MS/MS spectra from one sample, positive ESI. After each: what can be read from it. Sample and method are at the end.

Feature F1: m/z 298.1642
strong (>30%): 178.0863 [C10H12NO2+] 207.1384 [C13H19O2+ (C2H5NO3 lost)] 224.0920 [C11H14NO4+ (C4H10O lost)] 234.1489 [C14H20NO2+ (CH2O2 + H2O lost)] 280.1539 [C15H22NO4+ (H2O lost)] 298.1663 [precursor]
medium (5-30%): 80.0496 [C5H6N+] 81.0699 [C6H9+] 94.0651 [C6H8N+] 105.0698 [C8H9+] 107.0855 [C8H11+] 109.1012 [C8H13+] 119.0857 [C9H11+] 121.0648 [C8H9O+] 132.0807 [C9H10N+] 133.1011 [C10H13+] 147.0807 [C10H11O+] 147.1170 [C11H15+] 152.0707 [C8H10NO2+] 164.0706 [C9H10NO2+] 189.1275 [C13H17O+] 206.0805 234.1128 [C13H16NO3+ (C2H8O2 lost)] 252.1230 [C13H18NO4+ (C2H6O lost)] 262.1076 262.1436 [C15H20NO3+ (2 H2O lost)] 280.0822 280.1187
Annotation: The ion is C15H24NO5+. tR 191 s.

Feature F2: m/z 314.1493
strong (>30%): 270.1601 [C16H20N3O+ (CO2 lost)]
medium (5-30%): 211.0869 [C13H11N2O+] 228.1136 [C13H14N3O+ (C4H6O2 lost)] 255.0765 [C14H11N2O3+ (C3H9N lost)] 314.1453
weak (<5%): 296.1134
Annotation: Likely formula C17H19N3O3 ([M+H]+, ion C17H20N3O3+). tR 210 s.

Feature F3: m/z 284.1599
strong (>30%): 284.1603 [precursor]
medium (5-30%): 170.0926 [C7H12N3O2+] 248.1403 [C13H18N3O2+ (2 H2O lost)] 266.1503 [C13H20N3O3+ (H2O lost)]
weak (<5%): 97.0650 110.0715 [C5H8N3+] 111.0804 [C7H11O+] 112.0871 [C5H10N3+] 126.1028 [C6H12N3+] 138.0663 [C6H8N3O+] 156.0772 [C6H10N3O2+] 176.1066 [C11H14NO+] 192.1022 204.1508 [C12H18N3+ (CH4O4 lost)] 206.1159 206.1305 220.0968 [C12H14NO3+ (CH8N2O lost)] 222.1239 [C11H16N3O2+ (C2H6O2 lost)] 222.1605 [C12H20N3O+ (CH2O3 lost)] 224.1031 [C10H14N3O3+ (C3H8O lost)] 224.1291 [C12H18NO3+ (CH4N2O lost)] 224.1651 238.1071 [C12H16NO4+ (CH6N2 lost)] 240.1349 [C11H18N3O3+ (C2H4O lost)] 240.1703 [C12H22N3O2+ (CO2 lost)] 266.1024 266.1765
Annotation: Ion formula probably C13H22N3O4+. tR 211 s.

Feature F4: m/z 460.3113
strong (>30%): 89.0598 [C4H9O2+] 133.0860 [C6H13O3+] 177.1123 [C8H17O4+] 415.2543 [C18H39O10+ (C2H7N lost)]
medium (5-30%): 361.1302 379.1390 407.1342 425.1447 447.3459
weak (<5%): 87.0441 [C4H7O2+] 123.0808 135.0803 [C9H11O+] 139.0755 147.0806 153.0547 155.0710 177.0918 199.0763 [C13H11O2+] 255.1022 269.1170 273.1123 289.1078 291.1223 301.1078 347.1119 389.1227 389.1639 397.1525
Annotation: Likely formula C20H42O10 ([M+NH4]+, ion C20H46NO10+). Likely class: Organooxygen compounds. tR 229 s.

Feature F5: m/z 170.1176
strong (>30%): 79.0545 [C6H7+ (C3H9NO2 lost)] 83.0857 [C6H11+ (C3H5NO2 lost)] 97.1012 [C7H13+ (C2H3NO2 lost)] 107.0856 [C8H11+ (CH5NO2 lost)] 124.1122 [C8H14N+ (CH2O2 lost)] 125.0962 [C8H13O+ (CH3NO lost)] 135.0804 [C9H11O+ (H2O + NH3 lost)] 142.1228 [C8H16NO+ (CO lost)] 170.1177 [precursor]
medium (5-30%): 81.0701 [C6H9+ (C3H7NO2 lost)] 86.0602 [C4H8NO+ (C5H8O lost)] 93.0700 [C7H9+ (C2H7NO2 lost)] 100.0757 [C5H10NO+ (C4H6O lost)] 100.1121 [C6H14N+ (C3H2O2 lost)] 109.1012 [C8H13+ (CH3NO2 lost)] 111.0805 [C7H11O+ (C2H5NO lost)] 117.0699 [C9H9+ (2 H2O + NH3 lost)] 152.1070 [C9H14NO+ (H2O lost)] 153.0911 [C9H13O2+ (NH3 lost)]
weak (<5%): 91.0542
Annotation: The ion is C9H16NO2+. tR 241 s.

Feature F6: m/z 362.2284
strong (>30%): 100.1121 [C6H14N+] 130.0864 [C6H12NO2+] 160.1334 [C8H18NO2+]
medium (5-30%): 84.0446 [C4H6NO+] 112.0758 [C6H10NO+] 157.0974 [C7H13N2O2+] 175.1079 [C7H15N2O3+] 203.1029 [C8H15N2O4+] 243.1705 [C12H23N2O3+] 261.1808 [C12H25N2O4+] 300.1916 [C14H26N3O4+ (C2H6O2 lost)] 326.2074 [C16H28N3O4+ (2 H2O lost)] 344.2200 [C16H30N3O5+ (H2O lost)]
weak (<5%): 125.0962 [C8H13O+] 183.1493 185.0927 225.1609 [C12H21N2O2+]
Annotation: Likely formula C16H31N3O6 ([M+H]+, ion C16H32N3O6+). Likely class: Carboxylic acids and derivatives. tR 243 s.

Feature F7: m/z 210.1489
strong (>30%): 174.1279 [C12H16N+ (2 H2O lost)] 192.1384 [C12H18NO+ (H2O lost)] 210.1490 [precursor]
medium (5-30%): 94.0652 [C6H8N+] 98.0965 [C6H12N+] 124.0757 [C7H10NO+ (C5H10O lost)] 147.1169 [C11H15+ (CH5NO2 lost)] 157.1013 [C12H13+ (2 H2O + NH3 lost)] 164.1436 [C11H18N+ (CH2O2 lost)] 165.1513 175.1118 [C12H15O+ (H2O + NH3 lost)] 193.1462 [C12H19NO+•]
weak (<5%): 79.0544 81.0701 [C6H9+] 91.0544 [C7H7+] 95.0491 95.0728 96.0808 [C6H10N+] 105.0698 [C8H9+] 119.0856 [C9H11+ (C3H9NO2 lost)] 129.0696 [C10H9+ (C2H11NO2 lost)] 136.1120 [C9H14N+ (C3H6O2 lost)] 148.1124 [C10H14N+ (C2H6O2 lost)] 164.1071 192.1026
Annotation: Likely formula C12H19NO2 ([M+H]+, ion C12H20NO2+). tR 266 s.
Structure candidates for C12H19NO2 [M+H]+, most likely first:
  O=C1CCCCC1C1CCCCC1=NO (in silico) (0.13)
  O=C1C2CCCC2C2CCCCC2N1O (0.06)
  not listed (0.81)

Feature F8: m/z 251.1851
strong (>30%): 117.0911 [C6H13O2+]
medium (5-30%): 99.0806 [C6H11O+] 107.0860 [C8H11+] 112.0759 113.9640 119.0859 [C9H11+] 131.0855 [C10H11+] 133.1015 [C10H13+] 145.1012 149.0600 149.0963 [C10H13O+] 159.1173 163.0756 163.1120 [C11H15O+ (CH12O4 lost)] 173.0967 175.1329 [C9H19O3+ (C3H8O2 lost)] 177.0913 187.1118 191.1074 205.0851 205.1206 215.1069 219.1137 233.1180 234.1128
weak (<5%): 135.1170 187.0756
Annotation: Likely formula C12H26O5 ([M+H]+, ion C12H27O5+). Likely class: Organooxygen compounds. tR 273 s.

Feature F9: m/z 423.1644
strong (>30%): 271.1324 [C17H19O3+] 299.1273 [C18H19O4+] 313.1429 [C19H21O4+] 341.1391 [C20H21O5+ (CH6O4 lost)] 359.1496 [C20H23O6+ (CH2O2 + H2O lost)] 377.1603 [C20H25O7+ (CH2O2 lost)] 387.1401 405.1554 [C21H25O8+ (H2O lost)] 423.1668 [precursor]
medium (5-30%): 133.1010 [C10H13+] 163.0755 [C10H11O2+] 173.0960 [C12H13O+] 197.0960 [C14H13O+] 201.0911 [C13H13O2+] 225.1277 [C16H17O+] 227.1064 [C15H15O2+] 253.1226 [C17H17O2+] 257.1180 [C16H17O3+] 267.1377 [C18H19O2+] 285.1118 [C17H17O4+] 285.1482 [C18H21O3+] 295.1317 [C19H19O3+] 297.1480 [C19H21O3+] 331.1545 [C19H23O5+ (C2H4O4 lost)] 345.1353 [C19H21O6+ (C2H6O3 lost)] 359.1111 [C19H19O7+ (C2H8O2 lost)] 369.1292 387.1822
Annotation: Likely formula C21H26O9 ([M+H]+, ion C21H27O9+). Likely class: Prenol lipids. tR 293 s.

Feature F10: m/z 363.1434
strong (>30%): 271.1326 [C17H19O3+ (C2H4O4 lost)] 299.1275 [C18H19O4+ (CH2O2 + H2O lost)] 317.1385 [C18H21O5+ (CH2O2 lost)] 345.1346 [C19H21O6+ (H2O lost)] 363.1439 [precursor]
medium (5-30%): 145.1013 [C11H13+] 157.1015 [C12H13+] 169.1011 [C13H13+] 171.1168 [C13H15+] 201.0912 [C13H13O2+] 211.1125 [C15H15O+] 215.1079 [C14H15O2+] 225.1270 [C16H17O+] 227.1431 [C16H19O+] 229.1224 [C15H17O2+] 239.1071 [C16H15O2+] 241.1220 [C16H17O2+] 243.1376 [C16H19O2+] 253.1225 [C17H17O2+] 257.1173 [C16H17O3+] 281.1169 [C18H17O3+ (CH6O4 lost)] 281.1534 299.1632 303.1222 [C17H19O5+ (C2H4O2 lost)] 317.1747 327.1228 [C19H19O5+ (2 H2O lost)] 327.1589 345.1715
Annotation: The ion is C19H23O7+. tR 297 s.

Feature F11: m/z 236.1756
strong (>30%): 236.1762 [precursor]
medium (5-30%): 145.1013 [C11H13+ (C2H9N3O lost)] 162.1278 [C11H16N+ (C2H6N2O lost)] 180.1382 [C11H18NO+ (C2H4N2 lost)]
weak (<5%): 91.0542 [C7H7+] 113.9638 117.0695 [C9H9+] 190.0862 218.1188 218.1660 [C13H20N3+ (H2O lost)]
Annotation: Likely formula C13H21N3O ([M+H]+, ion C13H22N3O+). tR 310 s.
Structure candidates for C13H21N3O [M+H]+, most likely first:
  2-amino-N'-methyl-3-(2,4,5-trimethylphenyl)propanehydrazide, CNNC(=O)C(N)Cc1cc(C)c(C)cc1C (0.12)
  2-amino-N'-methyl-3-(2,3,4-trimethylphenyl)propanehydrazide, CNNC(=O)C(N)Cc1ccc(C)c(C)c1C (0.04)
  2-amino-N'-methyl-3-(2,4,6-trimethylphenyl)propanehydrazide, CNNC(=O)C(N)Cc1c(C)cc(C)cc1C (0.04)
  not listed (0.80)

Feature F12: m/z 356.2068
strong (>30%): 111.0441 [C6H7O2+] 140.0707 [C7H10NO2+] 152.1070 [C9H14NO+]
medium (5-30%): 83.0492 [C5H7O+] 91.0547 [C7H7+] 93.0700 [C7H9+] 95.0854 [C7H11+] 96.0444 [C5H6NO+] 105.0699 [C8H9+] 107.0854 [C8H11+] 109.1012 [C8H13+] 143.0705 [C7H11O3+] 147.1172 [C11H15+] 178.1226 [C11H16NO+] 180.1022 [C10H14NO2+] 244.1701 [C16H22NO+] 262.1796 [C16H24NO2+ (C2H6O4 lost)] 275.1276 [C16H19O4+ (C2H11NO2 lost)] 288.1585 [C17H22NO3+ (CH8O3 lost)] 293.1377 [C16H21O5+ (C2H9NO lost)] 303.1229 303.1595 [C18H23O4+ (2 H2O + NH3 lost)] 306.1693 [C17H24NO4+ (CH6O2 lost)] 320.1870 [C18H26NO4+ (2 H2O lost)] 321.1331 321.1699 [C18H25O5+ (H2O + NH3 lost)] 338.1975 [C18H28NO5+ (H2O lost)] 339.1444
Annotation: Ion formula probably C18H30NO6+. tR 324 s.

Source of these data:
Source given for the study: environmental samples
Acquired on: Q Exactive
This injection: extract: PPL solid-phase extraction, methanol elution; material: seawater dissolved organic matter; method: C18 reverse phase, positive ESI, Q Exactive
Dataset: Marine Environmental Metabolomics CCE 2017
